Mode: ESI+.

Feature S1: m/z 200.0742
[200.073;0.084 "precursor" | 155.016;1.000 "C7H7O2S+" | 128.951;0.056 | 124.052;0.262 "C7H8O2+•" | 119.060;0.170 | 109.065;0.753 "C7H9O+" | 107.049;0.117 "C7H7O+" | 106.041;0.087 | 105.070;0.051 "C8H9+" | 91.054;0.726 "C7H7+"]
Call: The ion is C9H14NO2S+. Class: Benzene and substituted derivatives. Confidence 1.00. RT 3.7 min.

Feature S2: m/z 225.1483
[225.149;0.361 "precursor" | 207.138;0.104 "C13H19O2+" | 151.112;0.412 "C10H15O+" | 123.117;1.000 "C9H15+" | 123.081;0.079 | 113.060;0.071 | 109.101;0.217 "C8H13+" | 109.065;0.066 "C7H9O+" | 93.070;0.068 | 81.070;0.151 "C6H9+"]
Call: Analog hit: Geranic acid | CC(C)=CCCC(C)=CC(=O)O | [M+H]+ | delta +56.0262 | +C3H4O. So [M+H]+ of C13H20O3. The link is tentative. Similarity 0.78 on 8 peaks. RT 3.7 min.

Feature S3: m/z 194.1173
[194.118;1.000 "precursor" | 166.086;0.113 "C9H12NO2+" | 165.079;0.050 "C9H11NO2+•" | 138.055;0.043 "C7H8NO2+" | 137.047;0.028 | 135.044;0.321 "C8H7O2+" | 122.097;0.027 "C8H12N+" | 121.088;0.014 | 107.049;0.019 "C7H7O+" | 94.065;0.134 "C6H8N+"]
Call: C11H16NO2+; most likely C11H15NO2 as [M+H]+. No structure assigned. Confidence 0.95. RT 4.1 min.
Chance of each structure for C11H15NO2 [M+H]+: Ethyl 4-(ethylamino)benzoate, CCNc1ccc(C(=O)OCC)cc1 0.13; not listed 0.87

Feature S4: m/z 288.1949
[288.196;0.223 "precursor" | 232.170;0.156 "C15H22NO+" | 218.154;0.591 "C14H20NO+" | 200.143;1.000 "C14H18N+" | 172.112;0.120 "C12H14N+" | 164.107;0.107 "C10H14NO+" | 162.128;0.149 "C11H16N+" | 146.096;0.256 "C10H12N+" | 125.096;0.414 "C8H13O+" | 106.065;0.052 "C7H8N+"]
Call: The ion is C18H26NO2+. Confidence 0.99. RT 4.5 min.

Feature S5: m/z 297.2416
[279.231;1.000 "C18H31O2+" | 261.221;0.520 "C18H29O+" | 250.938;0.385 | 232.928;0.497 | 135.117;0.465 "C10H15+" | 121.101;0.448 "C9H13+" | 109.101;0.462 "C8H13+" | 95.085;0.605 "C7H11+" | 83.086;0.302 "C6H11+" | 81.070;0.746 "C6H9+"]
Call: The ion is C18H33O3+. Confidence 1.00. RT 4.7 min.

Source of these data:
Species: Homo sapiens
Instrument: Q Exactive
Sample metadata: material: tooth powder; method: C18 reverse phase, ESI positive, Q Exactive; clinical group: no disease reported; extract: methanol-water (1:1)
Project: phase2 1000 teeth
